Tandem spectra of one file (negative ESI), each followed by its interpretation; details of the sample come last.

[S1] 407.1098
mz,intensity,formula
407.1094,539,precursor
375.0834,194,C17H15N2O8-
345.1092,114,C17H17N2O6-
331.0940,570,C16H15N2O6-
314.0869,118,
313.0832,999,C16H13N2O5-
291.0987,98,C14H15N2O5-
287.1039,728,C15H15N2O4-
271.0723,245,C14H11N2O4-
259.0725,446,C13H11N2O4-
257.0571,178,C13H9N2O4-
244.0986,136,C14H14NO3-
244.0489,124,C12H8N2O4-•
243.0412,203,C12H7N2O4-
231.0771,141,C12H11N2O3-
229.0616,98,C12H9N2O3-
113.0246,111,C5H5O3-
101.0244,138,C4H5O3-
89.0246,140,C3H5O3-
82.0301,103,C4H4NO-
71.0139,204,C3H3O2-
59.0138,637,C2H3O2-
Annotation: Composition C18H19N2O9-; not identified further. (p = 0.93). Collision energy 27.5.

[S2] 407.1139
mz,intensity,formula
407.1135,791,precursor
392.0904,31,
380.1222,114,
379.1189,999,C22H19O6-
377.0672,46,C21H13O7-
364.0951,174,C21H16O6-•
363.1961,70,
363.0880,127,C21H15O6-
350.0755,90,
349.0720,737,C20H13O6-
345.1865,31,
333.0774,41,C20H13O5-
322.0797,34,
321.0767,243,C19H13O5-
305.0824,93,C19H13O4-
293.0812,69,
277.0869,87,C18H13O3-
223.0764,41,C15H11O2-
201.0558,113,C12H9O3-
161.0250,40,C9H5O3-
157.0661,137,C11H9O-
147.0092,36,
Annotation: Composition C23H19O7-; not identified further. (p = 1.00). Collision energy 27.5.

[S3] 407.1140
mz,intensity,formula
407.1139,999,precursor
393.0951,47,
392.0906,301,C22H16O7-•
380.1199,70,
379.1188,489,C22H19O6-
378.0696,69,
377.0667,509,C21H13O7-
375.0864,41,
364.0953,86,C21H16O6-•
363.0880,89,C21H15O6-
350.0747,53,
349.0719,471,C20H13O6-
333.0780,49,C20H13O5-
321.0769,167,C19H13O5-
305.0809,60,
293.0805,45,
281.0819,35,C17H13O4-
277.0875,56,C18H13O3-
201.0558,56,C12H9O3-
161.0242,40,C9H5O3-
157.0661,64,C11H9O-
119.0504,64,C8H7O-
Annotation: Composition C23H19O7-; not identified further. (p = 1.00). Collision energy 27.5.

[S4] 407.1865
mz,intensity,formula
407.1865,999,precursor
390.1791,121,
389.1760,640,C25H25O4-
363.1962,37,C24H27O3-
345.1862,22,
279.1393,75,C19H19O2-
267.1389,124,C18H19O2-
261.1280,56,C19H17O-
241.0872,22,
235.1130,28,C17H15O-
227.1075,27,C15H15O2-
226.0979,22,
225.0924,87,C15H13O2-
213.0923,227,C14H13O2-
211.0770,21,
171.0817,27,C12H11O-
135.0453,47,C8H7O2-
122.0376,47,
119.0505,24,
107.0502,46,C7H7O-
95.0503,46,C6H7O-
83.0503,321,C5H7O-
Annotation: Composition C25H27O5-; not identified further. (p = 1.00). Collision energy 27.5.

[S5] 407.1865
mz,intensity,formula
407.1866,999,precursor
364.1978,12,
363.1962,77,C24H27O3-
346.1885,40,
345.1861,278,C24H25O2-
343.1696,25,
275.1082,59,C19H15O2-
263.1077,16,
261.0923,29,C18H13O2-
256.0739,16,
238.0955,29,
237.0922,354,C16H13O2-
235.0764,130,C16H11O2-
225.0921,78,C15H13O2-
224.0827,102,
223.0766,526,C15H11O2-
211.0763,60,C14H11O2-
193.1023,31,C15H13-
179.0865,26,C14H11-
175.1136,13,
169.0658,21,
67.0190,149,C4H3O-
Annotation: Composition C25H27O5-; not identified further. Likely class: Stilbenes. (p = 1.00). Collision energy 27.5.

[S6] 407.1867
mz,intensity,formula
407.1865,315,precursor
389.1766,16,
290.1478,11,
289.1447,91,
272.1375,14,
271.1343,181,C17H19O3-
227.1440,12,C16H19O-
161.0249,15,C9H5O3-
159.0818,17,C11H11O-
157.0657,15,C11H9O-
145.0660,18,
136.0486,47,
135.0454,999,C8H7O2-
134.0376,33,
130.0422,23,
Annotation: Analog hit: Licocoumarone | COc1c(CC=C(C)C)c(O)cc2oc(-c3ccc(O)cc3O)cc12 | [M-H]- | delta +68.0626 | +C5H8. Likely C25H28O5, observed as [M-H]-. The link is tentative. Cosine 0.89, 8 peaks. Collision energy 27.5.

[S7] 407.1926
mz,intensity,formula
407.1896,34,precursor
365.1823,16,
347.1729,29,
331.0923,35,
313.0831,74,
287.1039,58,
271.0739,20,
259.0735,32,
161.0461,17,
159.1031,27,
119.0352,16,
113.0251,34,
101.0246,56,C4H5O3-
89.0247,45,C3H5O3-
87.0089,15,
85.0297,31,
75.0089,14,
73.0295,51,C3H5O2-
71.0138,74,C3H3O2-
60.0173,12,
59.0139,999,C2H3O2-
57.0345,20,
Annotation: Composition C18H31O10-; not identified further. (p = 1.00). Collision energy 27.5.

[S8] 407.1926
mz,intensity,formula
407.1894,44,precursor
389.2541,23,
365.1831,15,
203.1284,17,
167.1080,15,
161.0460,10,
149.0970,19,
119.0348,17,
113.0246,23,
101.0242,34,
99.0088,11,
89.0245,48,C3H5O3-
87.0452,21,
85.0297,23,
73.0296,20,
71.0141,36,
60.0173,16,
59.0139,999,C2H3O2-
57.0345,21,
Annotation: Composition C18H31O10-; not identified further. (p = 0.99). Collision energy 27.5.

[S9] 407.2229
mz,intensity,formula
407.2230,999,precursor
364.2356,55,
363.2331,380,C25H31O2-
363.1863,12,
323.1278,20,
293.1533,10,
280.1425,35,
279.1392,313,C19H19O2-
241.1234,18,
239.1084,56,C16H15O2-
237.0921,29,C16H13O2-
226.0977,77,
225.0923,562,C15H13O2-
188.0844,34,
173.0603,14,
149.0607,28,C9H9O2-
149.0246,12,
135.0452,26,C8H7O2-
134.0374,28,
119.0503,9,
107.0504,69,C7H7O-
79.0554,13,
Annotation: Likely formula C26H32O4 ([M-H]-, ion C26H31O4-). Likely class: Stilbenes. (p = 1.00). Collision energy 27.5.
Ranked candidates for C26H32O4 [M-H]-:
- COc1cc(CCc2ccccc2)c(C(=O)O)c(O)c1CC=C(C)CCC=C(C)C (0.44)
- COc1c(CC=C(C)CCC=C(C)C)c(O)cc(CCc2ccccc2)c1C(=O)O (0.21)
- not listed (0.35)

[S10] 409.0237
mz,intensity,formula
409.0246,58,precursor
330.0704,104,
329.0668,999,C17H13O7-
315.0464,75,
314.0435,725,C16H10O7-•
300.0237,39,
299.0199,390,
293.1040,37,
275.0923,18,
271.0251,157,
255.0298,71,
243.0303,58,C13H7O5-
227.0351,75,C13H7O4-
215.0344,22,
199.0402,46,C12H7O3-
178.0276,30,
177.0192,21,
135.0457,18,
134.0376,53,
133.0304,18,
115.0044,19,
71.0139,30,
Annotation: Likely formula C17H14O10S ([M-H]-, ion C17H13O10S-). (p = 0.98). Collision energy 27.5.

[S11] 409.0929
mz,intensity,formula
409.0900,496,precursor
327.0878,226,C18H15O6-
312.0643,165,C17H12O6-•
297.0749,43,
297.0390,108,
282.0515,45,
255.0662,272,C15H11O4-
243.0665,447,C14H11O4-
241.0508,138,C14H9O4-
200.0480,49,
187.0771,49,C12H11O2-
179.0352,295,C9H7O4-
164.0115,49,
161.0246,104,C9H5O3-
157.0658,59,C11H9O-
154.0228,49,
153.0195,999,C7H5O4-
137.9959,89,
136.0166,80,
110.0010,186,
108.0215,47,
59.0139,86,C2H3O2-
Annotation: Ion formula probably C22H17O8-. (p = 0.61). Collision energy 27.5.

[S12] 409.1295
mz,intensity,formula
409.1301,57,precursor
391.1917,29,
366.2155,11,
365.2120,52,
347.2018,32,
335.0927,26,
283.0981,35,
269.0823,23,
240.1113,17,
239.1080,127,C16H15O2-
226.0983,11,
225.0925,63,C15H13O2-
176.0801,67,
175.0766,999,C11H11O2-
160.0532,23,
159.0452,33,
157.0662,12,
148.0529,14,
131.0865,22,
107.0504,199,C7H7O-
79.0554,33,
67.0189,38,
Annotation: Composition C23H21O7-; not identified further. (p = 1.00). Collision energy 27.5.

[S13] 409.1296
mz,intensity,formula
409.1294,999,precursor
394.1063,81,C22H18O7-•
380.0866,29,
379.0825,282,C21H15O7-
361.0718,44,C21H13O6-
335.0928,45,C20H15O5-
229.0141,24,
218.0580,41,C12H10O4-•
217.0506,266,C12H9O4-
203.0348,38,C11H7O4-
191.0714,42,C11H11O3-
190.0631,42,C11H10O3-•
189.0555,40,C11H9O3-
175.0404,55,C10H7O3-
173.0606,90,C11H9O2-
161.0245,124,C9H5O3-
149.0612,90,C9H9O2-
131.0506,57,C9H7O-
107.0503,73,C7H7O-
105.0711,28,C8H9-
68.9981,28,C3HO2-
65.0033,54,C4HO-
Annotation: Composition C23H21O7-; not identified further. (p = 1.00). Collision energy 27.5.

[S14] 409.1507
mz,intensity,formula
361.1294,409,C19H21O7-
301.1087,155,C17H17O5-
286.0847,71,
277.1294,154,C12H21O7-
195.0663,231,C10H11O4-
191.0558,67,C7H11O6-
165.0558,999,C9H9O3-
164.0478,100,C9H8O3-•
161.0456,74,C6H9O5-
150.0324,647,C8H6O3-•
149.0453,245,C5H9O5-
149.0247,393,C8H5O3-
131.0352,87,C5H7O4-
122.0375,72,
113.0247,111,C5H5O3-
101.0245,291,C4H5O3-
99.0089,144,C4H3O3-
89.0245,547,C3H5O3-
85.0296,94,C4H5O2-
73.0296,129,C3H5O2-
71.0139,435,C3H3O2-
59.0138,550,C2H3O2-
Annotation: Likely formula C20H26O9 ([M-H]-, ion C20H25O9-). (p = 0.95). Collision energy 27.5.
Ranked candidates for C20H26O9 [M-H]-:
- COc1cc(C(O)C(CO)Oc2ccc(C(O)C(O)CO)cc2OC)ccc1O (0.49)
- not listed (0.51)

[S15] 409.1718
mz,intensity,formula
409.1695,87,precursor
307.1395,115,C13H23O8-
266.1324,35,
265.1294,599,C11H21O7-
265.1007,30,
247.1186,35,
161.0456,151,C6H9O5-
159.0299,36,
125.0247,332,C6H5O3-
113.0247,157,C5H5O3-
101.0245,426,C4H5O3-
99.0453,790,C5H7O2-
99.0088,51,C4H3O3-
89.0247,87,C3H5O3-
85.0296,149,C4H5O2-
83.0139,52,C4H3O2-
73.0296,138,C3H5O2-
71.0139,311,C3H3O2-
69.8872,68,
59.0138,999,C2H3O2-
58.0378,29,
57.0345,996,C3H5O-
Annotation: Composition C17H29O11-; not identified further. (p = 1.00). Collision energy 27.5.

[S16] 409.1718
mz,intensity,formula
409.1695,87,precursor
307.1395,115,C13H23O8-
266.1324,35,
265.1294,599,C11H21O7-
265.1007,30,
247.1186,35,
161.0456,151,C6H9O5-
159.0299,36,
125.0247,332,C6H5O3-
113.0247,157,C5H5O3-
101.0245,426,C4H5O3-
99.0453,790,C5H7O2-
99.0088,51,C4H3O3-
89.0247,87,C3H5O3-
85.0296,149,C4H5O2-
83.0139,52,C4H3O2-
73.0296,138,C3H5O2-
71.0139,311,C3H3O2-
69.8872,68,
59.0138,999,C2H3O2-
58.0378,29,
57.0345,996,C3H5O-
Annotation: Composition C17H29O11-; not identified further. (p = 1.00). Collision energy 27.5.

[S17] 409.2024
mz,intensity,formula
409.2024,999,precursor
394.1046,20,
391.1927,60,C25H27O4-
379.0822,19,
366.2158,84,
365.2123,559,C24H29O3-
348.2055,18,
347.2018,86,C24H27O2-
321.1869,21,
310.1904,22,
309.1862,193,C21H25O2-
227.1075,47,C15H15O2-
226.0998,114,C15H14O2-•
225.0923,174,C15H13O2-
214.0960,25,
213.0923,357,C14H13O2-
171.0816,19,
161.0246,90,C9H5O3-
135.0455,139,C8H7O2-
122.0374,33,
107.0506,37,C7H7O-
59.0139,32,C2H3O2-
Annotation: Composition C25H29O5-; not identified further. Likely class: Stilbenes. (p = 1.00). Collision energy 27.5.

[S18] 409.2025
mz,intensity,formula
409.2022,655,precursor
366.2155,148,
365.2122,999,C24H29O3-
309.1858,23,
269.0812,12,
227.1068,10,
226.0976,58,
225.0923,420,C15H13O2-
213.0926,46,C14H13O2-
161.0244,14,
149.0245,27,
137.0244,10,
135.0456,37,
134.0374,34,
121.0296,11,
107.0503,10,
69.9615,14,
Annotation: Composition C25H29O5-; not identified further. Likely class: Stilbenes. (p = 1.00). Collision energy 27.5.

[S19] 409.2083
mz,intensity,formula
409.2092,999,precursor
391.1971,50,C18H31O9-
349.1872,111,C16H29O8-
267.0723,25,
187.1347,27,
167.0352,27,
161.0458,42,C6H9O5-
159.0301,23,
117.0560,54,C5H9O3-
113.0247,104,C5H5O3-
101.0245,234,C4H5O3-
99.0454,18,
99.0090,30,
89.0245,52,C3H5O3-
87.0089,23,
85.0296,113,C4H5O2-
83.0140,68,C4H3O2-
73.0296,110,C3H5O2-
71.0139,206,C3H3O2-
59.0139,844,C2H3O2-
57.0345,33,
55.0188,26,
Annotation: Composition C18H33O10-; not identified further. (p = 0.99). Collision energy 27.5.

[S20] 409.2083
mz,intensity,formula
409.2086,999,precursor
391.1982,55,C18H31O9-
350.1909,14,
349.1866,92,C16H29O8-
187.1344,21,
161.0462,33,
159.0309,15,
117.0561,22,
113.0246,80,C5H5O3-
111.0093,27,
101.0245,184,C4H5O3-
99.0089,28,
95.0142,16,
89.0247,32,
87.0091,17,
85.0296,97,C4H5O2-
83.0140,58,C4H3O2-
73.0296,87,C3H5O2-
71.0139,172,C3H3O2-
59.0139,839,C2H3O2-
57.0345,25,
55.0189,16,
Annotation: Composition C18H33O10-; not identified further. (p = 0.99). Collision energy 27.5.

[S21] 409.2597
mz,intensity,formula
409.2536,11,
391.1920,18,
365.2123,15,
347.2004,24,
278.2210,121,
277.2174,999,C18H29O2-
239.1075,31,
227.1080,18,
225.0925,32,
213.0916,11,
175.0763,21,
161.0245,23,
135.0456,25,
131.0351,33,
107.0504,11,
73.0294,34,
71.0136,21,
59.0139,28,
Annotation: Composition C23H37O6-; not identified further. (p = 0.97). Collision energy 27.5.

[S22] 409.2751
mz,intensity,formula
409.2752,500,precursor
391.2652,18,
339.2323,28,
283.1693,28,
271.1710,13,
213.0922,23,
205.0143,130,
189.0884,84,
188.0844,999,C12H12O2-•
187.0764,31,
177.0196,18,
175.0766,26,
173.0608,83,C11H9O2-
172.0529,18,
161.0247,39,
159.0453,37,
152.9960,34,
135.0454,157,C8H7O2-
122.0375,64,
107.0503,12,
78.9590,31,
59.0138,18,
Annotation: Likely formula C27H38O3 ([M-H]-, ion C27H37O3-). Likely class: Prenol lipids. (p = 0.97). Collision energy 27.5.

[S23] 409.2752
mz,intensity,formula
409.2747,292,precursor
391.2642,80,C27H35O2-
391.1905,26,
352.2360,36,
351.2330,264,C24H31O2-
327.2910,28,
325.1851,15,
239.1078,16,
225.0921,22,
213.0921,16,
189.0885,72,
188.0844,999,C12H12O2-•
187.0770,45,C12H11O2-
175.0768,50,C11H11O2-
173.0612,73,C11H9O2-
172.0527,28,
161.0246,87,C9H5O3-
159.0454,43,C10H7O2-
135.0455,139,C8H7O2-
122.0376,57,
107.0502,26,
59.0139,36,
Annotation: Likely formula C27H38O3 ([M-H]-, ion C27H37O3-). Likely class: Prenol lipids. (p = 0.99). Collision energy 27.5.

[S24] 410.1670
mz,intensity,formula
249.0624,167,C9H13O8-
204.1241,820,C9H18NO4-
173.0088,117,C6H5O6-
172.0981,999,C8H14NO3-
160.0610,187,C6H10NO4-
142.9984,118,C5H3O5-
140.0720,78,C7H10NO2-
130.0876,690,C6H12NO2-
130.0507,79,C5H8NO3-
129.0196,224,C5H5O4-
126.0927,218,C7H12NO-
113.0243,93,C5H5O3-
112.9861,290,
111.0090,99,C5H3O3-
99.0089,172,C4H3O3-
88.0404,119,C3H6NO2-
85.0295,113,C4H5O2-
83.0139,90,C4H3O2-
73.0295,92,C3H5O2-
71.0139,306,C3H3O2-
68.9957,270,
59.0138,136,C2H3O2-
Annotation: Ion formula probably C16H28NO11-. (p = 0.61). Collision energy 27.5.

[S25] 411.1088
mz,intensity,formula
381.0981,196,C21H17O7-
379.0825,293,C21H15O7-
335.0926,752,C20H15O5-
317.0821,366,C20H13O4-
293.0809,210,
257.0822,802,C15H13O4-
219.0662,653,C12H11O4-
209.0455,915,C10H9O5-
177.0195,999,C9H5O4-
175.0767,666,C11H11O2-
167.0350,403,C8H7O4-
161.0245,240,C9H5O3-
153.0194,276,C7H5O4-
149.0245,316,C8H5O3-
136.0169,416,C7H4O3-•
135.0092,283,
133.0297,669,C8H5O2-
123.0090,233,
121.0297,383,C7H5O2-
109.0298,180,C6H5O2-
107.0505,186,C7H7O-
89.0398,210,C7H5-
Annotation: Composition C22H19O8-; not identified further. (p = 0.99). Collision energy 27.5.

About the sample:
Study organism: Amorpha fruticosa
MS platform: Q Exactive
Data set: Reference metabolome of Amorpha fruticosa, several tissues, redundant spectra removed
